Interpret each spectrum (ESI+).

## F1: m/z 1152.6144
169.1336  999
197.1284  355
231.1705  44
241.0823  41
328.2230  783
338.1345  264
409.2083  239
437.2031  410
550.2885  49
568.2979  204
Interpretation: C52H86N11O18+; most likely C26H41N5O9 as [2M+NH4]+. No structure assigned. Class: Polypeptides. Another ion of the same compound would help confirm this. (p = 0.92). It comes off at 152 s.
Fragment ions: 169.1336 C9H17N2O+ | 197.1284 C10H17N2O2+ | 231.1705 C11H23N2O3+ | 338.1345 C15H20N3O6+

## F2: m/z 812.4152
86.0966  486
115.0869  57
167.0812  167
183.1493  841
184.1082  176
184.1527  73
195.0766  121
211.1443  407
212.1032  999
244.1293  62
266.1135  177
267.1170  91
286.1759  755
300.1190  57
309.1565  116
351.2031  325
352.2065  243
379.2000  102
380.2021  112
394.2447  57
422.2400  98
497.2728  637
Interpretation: Ion formula C35H58N9O13+; adduct and structure open. (p = 0.94). It comes off at 143 s.
Fragment ions: 86.0966 C5H12N+ | 115.0869 C5H11N2O+ | 167.0812 C8H11N2O2+ | 183.1493 C10H19N2O+ | 184.1082 C8H14N3O2+ | 195.0766 C9H11N2O3+ | 211.1443 C11H19N2O2+ | 212.1032 C9H14N3O3+ | 244.1293 C10H18N3O4+ | 266.1135 C12H16N3O4+ | 286.1759 C13H24N3O4+ | 300.1190 C12H18N3O6+

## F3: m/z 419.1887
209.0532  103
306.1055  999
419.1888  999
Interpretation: Ion formula C18H28N4NaO6+; adduct and structure open. Possibly formed in the source. (p = 0.98). It comes off at 125 s.
Fragment ions: 209.0532 C7H10N2NaO4+ | 306.1055 C12H17N3NaO5+ | 419.1888 C18H28N4NaO6+ precursor

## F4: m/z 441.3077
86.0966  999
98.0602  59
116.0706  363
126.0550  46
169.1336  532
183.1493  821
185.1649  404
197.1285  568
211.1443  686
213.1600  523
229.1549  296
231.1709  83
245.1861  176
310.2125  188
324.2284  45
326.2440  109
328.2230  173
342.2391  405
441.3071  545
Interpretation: C22H41N4O5+; most likely C22H40N4O5 as [M+H]+. No structure assigned. (p = 0.99). It comes off at 161 s.
Fragment ions: 86.0966 C5H12N+ | 98.0602 C5H8NO+ | 116.0706 C5H10NO2+ | 126.0550 C6H8NO2+ | 169.1336 C9H17N2O+ | 183.1493 C10H19N2O+ | 185.1649 C10H21N2O+ | 197.1285 C10H17N2O2+ | 211.1443 C11H19N2O2+ | 213.1600 C11H21N2O2+ | 229.1549 C11H21N2O3+ | 231.1709 C11H23N2O3+ | 245.1861 C12H25N2O3+ | 310.2125 C16H28N3O3+ | 324.2284 C17H30N3O3+ | 326.2440 C17H32N3O3+ | 328.2230 C16H30N3O4+ | 342.2391 C17H32N3O4+ (C5H9NO lost) | 441.3071 C22H41N4O5+ precursor

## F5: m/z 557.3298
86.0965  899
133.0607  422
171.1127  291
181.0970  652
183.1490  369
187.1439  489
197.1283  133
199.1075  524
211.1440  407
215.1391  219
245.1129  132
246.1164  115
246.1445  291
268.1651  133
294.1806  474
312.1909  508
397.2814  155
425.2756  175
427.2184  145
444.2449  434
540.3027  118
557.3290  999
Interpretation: C25H45N6O8+; most likely C25H44N6O8 as [M+H]+. No structure assigned. Class: Polypeptides. (p = 1.00). It comes off at 124 s.
Fragment ions: 86.0965 C5H12N+ | 133.0607 C4H9N2O3+ | 171.1127 C8H15N2O2+ | 181.0970 C9H13N2O2+ | 183.1490 C10H19N2O+ | 187.1439 C9H19N2O2+ | 197.1283 C10H17N2O2+ | 199.1075 C9H15N2O3+ | 211.1440 C11H19N2O2+ | 215.1391 C10H19N2O3+ | 245.1129 C10H17N2O5+ | 246.1164 C17H14N2+• | 246.1445 C10H20N3O4+ | 268.1651 C13H22N3O3+ | 294.1806 C15H24N3O3+ | 312.1909 C15H26N3O4+ | 425.2756 C21H37N4O5+ | 427.2184 C19H31N4O7+ | 444.2449 C19H34N5O7+ | 540.3027 C25H42N5O8+ (NH3 lost) | 557.3290 C25H45N6O8+ precursor

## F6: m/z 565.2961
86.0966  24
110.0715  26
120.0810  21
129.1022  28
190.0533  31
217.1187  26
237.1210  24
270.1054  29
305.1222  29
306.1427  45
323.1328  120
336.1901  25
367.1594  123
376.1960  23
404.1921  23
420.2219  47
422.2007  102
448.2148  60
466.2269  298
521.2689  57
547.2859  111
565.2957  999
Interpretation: C24H42N6NaO8+; most likely C24H42N6O8 as [M+Na]+. No structure assigned. (p = 0.94). It comes off at 111 s.
Fragment ions: 86.0966 C5H12N+ | 110.0715 C5H8N3+ | 120.0810 C8H10N+ | 129.1022 C6H13N2O+ | 237.1210 C10H18N2NaO3+ | 306.1427 C13H21N3NaO4+ | 323.1328 C12H20N4NaO5+ | 336.1901 C15H27N3NaO4+ | 367.1594 C14H24N4NaO6+ | 420.2219 C18H31N5NaO5+ | 422.2007 C17H29N5NaO6+ | 448.2148 C19H31N5NaO6+ | 466.2269 C19H33N5NaO7+ (C5H9NO lost) | 521.2689 C22H38N6NaO7+ (C2H4O lost) | 547.2859 C24H40N6NaO7+ (H2O lost) | 565.2957 C24H42N6NaO8+ precursor

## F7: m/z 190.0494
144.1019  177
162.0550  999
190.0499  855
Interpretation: C10H8NO3+; most likely C10H7NO3 as [M+H]+. No structure assigned. (p = 0.91). It comes off at 94 s.
Fragment ions: 162.0550 C9H8NO2+ (CO lost) | 190.0499 C10H8NO3+ precursor
Chance of each structure for C10H7NO3 [M+H]+: Kynurenic acid, O=C(O)c1cc(=O)c2ccccc2[nH]1, p=0.36 | something else, p=0.64

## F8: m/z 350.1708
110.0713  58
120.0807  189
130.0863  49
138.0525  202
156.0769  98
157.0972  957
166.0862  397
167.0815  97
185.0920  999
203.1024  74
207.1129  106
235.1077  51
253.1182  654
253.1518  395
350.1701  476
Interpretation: Ion formula C17H24N3O5+; adduct and structure open. (p = 1.00). It comes off at 106 s.
Fragment ions: 110.0713 C5H8N3+ | 120.0807 C8H10N+ | 130.0863 C6H12NO2+ | 156.0769 C6H10N3O2+ | 157.0972 C7H13N2O2+ | 166.0862 C9H12NO2+ | 167.0815 C8H11N2O2+ | 185.0920 C8H13N2O3+ | 203.1024 C8H15N2O4+ | 207.1129 C11H15N2O2+ | 235.1077 C12H15N2O3+ | 253.1182 C12H17N2O4+ (C5H7NO lost) | 350.1701 C17H24N3O5+ precursor

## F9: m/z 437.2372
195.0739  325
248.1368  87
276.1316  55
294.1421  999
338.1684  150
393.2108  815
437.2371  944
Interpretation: C19H34N4NaO6+; most likely C19H34N4O6 as [M+Na]+. No structure assigned. Class: Polypeptides. (p = 1.00). It comes off at 105 s.
Fragment ions: 195.0739 C7H12N2NaO3+ | 248.1368 C11H19N3NaO2+ | 276.1316 C12H19N3NaO3+ | 294.1421 C12H21N3NaO4+ | 338.1684 C14H25N3NaO5+ (C5H9NO lost) | 393.2108 C17H30N4NaO5+ (C2H4O lost) | 437.2371 C19H34N4NaO6+ precursor
Chance of each structure for C19H34N4O6 [M+Na]+: CC(C)C(NC(=O)C(NC(=O)C1CCCN1C(=O)C(N)C(C)O)C(C)C)C(=O)O (in silico), p=0.12 | CC(C)C(N)C(=O)N1CCCC1C(=O)NC(C(=O)NC(C(=O)O)C(C)C)C(C)O (in silico), p=0.04 | something else, p=0.84

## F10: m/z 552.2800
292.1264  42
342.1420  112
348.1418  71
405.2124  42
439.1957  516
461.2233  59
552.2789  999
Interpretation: C27H39N5NaO6+; most likely C27H39N5O6 as [M+Na]+. No structure assigned. Class: Polypeptides. (p = 0.99). It comes off at 166 s.
Fragment ions: 461.2233 C20H32N5NaO6+• | 552.2789 C27H39N5NaO6+ precursor
Chance of each structure for C27H39N5O6 [M+Na]+: CCC(C)C(NC(=O)C1CCCN1C(=O)CNC(=O)C1CCCN1C(=O)C(N)Cc1ccccc1)C(=O)O, p=0.21 | CC(C)CC(NC(=O)C1CCCN1C(=O)CNC(=O)C1CCCN1C(=O)C(N)Cc1ccccc1)C(=O)O (in silico), p=0.08 | something else, p=0.71

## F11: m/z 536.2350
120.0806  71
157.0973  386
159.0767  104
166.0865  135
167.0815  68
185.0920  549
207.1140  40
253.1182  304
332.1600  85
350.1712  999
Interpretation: C24H34N5O9+; most likely C24H33N5O9 as [M+H]+. No structure assigned. Class: Polypeptides. (p = 0.98). It comes off at 127 s.
Fragment ions: 120.0806 C8H10N+ | 157.0973 C7H13N2O2+ | 159.0767 C6H11N2O3+ | 166.0865 C9H12NO2+ | 167.0815 C8H11N2O2+ | 185.0920 C8H13N2O3+ | 253.1182 C12H17N2O4+ | 332.1600 C17H22N3O4+ | 350.1712 C17H24N3O5+
Chance of each structure for C24H33N5O9 [M+H]+: CC(NC(=O)C(N)CC(=O)O)C(=O)N1CCCC1C(=O)NC(CO)C(=O)NC(Cc1ccccc1)C(=O)O (in silico), p=0.12 | CC(N)C(=O)NC(CC(=O)O)C(=O)N1CCCC1C(=O)NC(CO)C(=O)NC(Cc1ccccc1)C(=O)O (in silico), p=0.06 | something else, p=0.82

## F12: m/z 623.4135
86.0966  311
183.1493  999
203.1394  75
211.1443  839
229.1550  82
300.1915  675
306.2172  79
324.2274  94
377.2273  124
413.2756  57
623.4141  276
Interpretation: C31H55N6O7+; most likely C31H54N6O7 as [M+H]+. No structure assigned. (p = 0.93). It comes off at 178 s.
Fragment ions: 86.0966 C5H12N+ | 183.1493 C10H19N2O+ | 203.1394 C9H19N2O3+ | 211.1443 C11H19N2O2+ | 229.1550 C11H21N2O3+ | 300.1915 C14H26N3O4+ | 306.2172 C17H28N3O2+ | 324.2274 C17H30N3O3+ | 377.2273 C17H33N2O7+ | 413.2756 C20H37N4O5+ | 623.4141 C31H55N6O7+ precursor

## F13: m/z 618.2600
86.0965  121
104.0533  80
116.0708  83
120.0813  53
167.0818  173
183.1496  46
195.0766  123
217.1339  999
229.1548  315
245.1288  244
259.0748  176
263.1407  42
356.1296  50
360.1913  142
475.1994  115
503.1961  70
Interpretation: C29H40N5O8S+; most likely C29H39N5O8S as [M+H]+. No structure assigned. Class: Polypeptides. (p = 0.96). It comes off at 149 s.
Fragment ions: 86.0965 C5H12N+ | 104.0533 C4H10NS+ | 116.0708 C5H10NO2+ | 120.0813 C8H10N+ | 167.0818 C8H11N2O2+ | 183.1496 C10H19N2O+ | 195.0766 C9H11N2O3+ | 217.1339 C13H17N2O+ | 229.1548 C11H21N2O3+ | 245.1288 C14H17N2O2+ | 503.1961 C24H31N4O6S+
Chance of each structure for C29H39N5O8S [M+H]+: CS(=O)CCC(NC(=O)C1CCC(=O)N1)C(=O)N1CCCC1C(=O)NC(Cc1ccccc1)C(=O)N1CCCC1C(=O)O (in silico), p=0.14 | something else, p=0.86

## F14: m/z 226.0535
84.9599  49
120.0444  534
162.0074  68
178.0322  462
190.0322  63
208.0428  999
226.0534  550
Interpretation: C10H12NO3S+; most likely C10H11NO3S as [M+H]+. No structure assigned. (p = 0.96). It comes off at 166 s.
Fragment ions: 120.0444 C7H6NO+ | 178.0322 C9H8NOS+ (CH4O2 lost) | 190.0322 C10H8NOS+ (2 H2O lost) | 208.0428 C10H10NO2S+ (H2O lost) | 226.0534 C10H12NO3S+ precursor
Chance of each structure for C10H11NO3S [M+H]+: OCC1N=C(c2ccccc2O)SC1O (in silico), p=0.05 | Oc1ccccc1C1=NC(C(O)O)CS1 (in silico), p=0.04 | OCC1(O)CSC(c2ccccc2O)=N1 (in silico), p=0.03 | something else, p=0.88

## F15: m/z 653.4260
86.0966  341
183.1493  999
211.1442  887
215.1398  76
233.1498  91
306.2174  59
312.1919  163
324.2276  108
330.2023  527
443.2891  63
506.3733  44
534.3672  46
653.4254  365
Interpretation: C32H57N6O8+; most likely C32H56N6O8 as [M+H]+. No structure assigned. Class: Polypeptides. (p = 0.99). It comes off at 171 s.
Fragment ions: 86.0966 C5H12N+ | 183.1493 C10H19N2O+ | 211.1442 C11H19N2O2+ | 215.1398 C10H19N2O3+ | 233.1498 C10H21N2O4+ | 306.2174 C17H28N3O2+ | 312.1919 C15H26N3O4+ | 324.2276 C17H30N3O3+ | 330.2023 C15H28N3O5+ | 653.4254 C32H57N6O8+ precursor

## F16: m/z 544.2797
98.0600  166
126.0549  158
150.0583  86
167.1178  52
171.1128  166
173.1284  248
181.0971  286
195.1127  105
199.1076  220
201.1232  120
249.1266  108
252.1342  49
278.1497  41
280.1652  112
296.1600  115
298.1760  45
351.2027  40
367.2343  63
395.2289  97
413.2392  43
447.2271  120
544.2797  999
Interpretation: C24H42N5O7S+; most likely C24H41N5O7S as [M+H]+. No structure assigned. Class: Polypeptides. (p = 0.99). It comes off at 119 s.
Fragment ions: 98.0600 C5H8NO+ | 126.0549 C6H8NO2+ | 150.0583 C5H12NO2S+ | 167.1178 C9H15N2O+ | 171.1128 C8H15N2O2+ | 173.1284 C8H17N2O2+ | 181.0971 C9H13N2O2+ | 195.1127 C10H15N2O2+ | 199.1076 C9H15N2O3+ | 201.1232 C9H17N2O3+ | 252.1342 C12H18N3O3+ | 278.1497 C14H20N3O3+ | 280.1652 C14H22N3O3+ | 296.1600 C14H22N3O4+ | 298.1760 C14H24N3O4+ | 351.2027 C17H27N4O4+ | 367.2343 C18H31N4O4+ | 395.2289 C19H31N4O5+ | 413.2392 C19H33N4O6+ | 447.2271 C19H35N4O6S+ (C5H7NO lost) | 544.2797 C24H42N5O7S+ precursor
Chance of each structure for C24H41N5O7S [M+H]+: CSCCC(NC(=O)C(NC(=O)C(NC(=O)C1CCCN1C(=O)C1CCCN1)C(C)O)C(C)C)C(=O)O (in silico), p=0.22 | something else, p=0.78

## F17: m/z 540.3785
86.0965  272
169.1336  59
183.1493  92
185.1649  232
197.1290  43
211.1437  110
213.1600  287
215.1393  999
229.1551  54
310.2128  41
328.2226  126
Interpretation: C27H50N5O6+; most likely C27H49N5O6 as [M+H]+. No structure assigned. (p = 0.95). It comes off at 175 s.
Fragment ions: 86.0965 C5H12N+ | 169.1336 C9H17N2O+ | 183.1493 C10H19N2O+ | 185.1649 C10H21N2O+ | 197.1290 C10H17N2O2+ | 211.1437 C11H19N2O2+ | 213.1600 C11H21N2O2+ | 215.1393 C10H19N2O3+ | 229.1551 C11H21N2O3+ | 310.2128 C16H28N3O3+ | 328.2226 C16H30N3O4+

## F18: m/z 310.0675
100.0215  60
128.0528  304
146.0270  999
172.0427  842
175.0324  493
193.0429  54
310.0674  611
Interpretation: Formula C13H15N3O2S2 ([M+H]+), rings plus double bonds: 8. No structure assigned. It comes off at 118 s.
Fragment ions: 100.0215 C4H6NS+ | 128.0528 C6H10NS+ | 146.0270 C5H8NO2S+ | 172.0427 C7H10NO2S+ | 175.0324 C9H7N2S+ | 193.0429 C9H9N2OS+ | 310.0674 C13H16N3O2S2+ precursor

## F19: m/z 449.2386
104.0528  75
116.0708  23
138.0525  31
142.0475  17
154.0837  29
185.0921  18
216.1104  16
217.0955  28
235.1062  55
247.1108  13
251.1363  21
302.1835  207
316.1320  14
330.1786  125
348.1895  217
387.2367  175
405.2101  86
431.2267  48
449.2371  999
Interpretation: C20H34N4NaO6+; most likely C20H34N4O6 as [M+Na]+. No structure assigned. Class: Polypeptides. (p = 0.98). It comes off at 82 s.
Fragment ions: 116.0708 C5H10NO2+ | 138.0525 C5H9NNaO2+ | 142.0475 C4H9NNaO3+ | 154.0837 C6H13NNaO2+ | 185.0921 C8H13N2O3+ | 216.1104 C10H15N3NaO+ | 217.0955 C10H14N2NaO2+ | 235.1062 C10H16N2NaO3+ | 247.1108 C18H15O+ | 302.1835 C15H25N3NaO2+ | 330.1786 C16H25N3NaO3+ | 348.1895 C16H27N3NaO4+ | 387.2367 C19H32N4NaO3+ (CH2O3 lost) | 405.2101 C18H30N4NaO5+ (C2H4O lost) | 431.2267 C20H32N4NaO5+ (H2O lost) | 449.2371 C20H34N4NaO6+ precursor

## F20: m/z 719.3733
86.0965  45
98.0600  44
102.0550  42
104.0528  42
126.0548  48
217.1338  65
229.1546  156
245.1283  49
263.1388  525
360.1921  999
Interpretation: Unknown. It comes off at 125 s.

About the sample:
Organism: Pseudomonas chlororaphis
Acquired on: Q Exactive
Sample metadata: medium: LB agar; time: 96 h; genotype: wild type
Study: Pseud Bac timecourse 2
MassIVE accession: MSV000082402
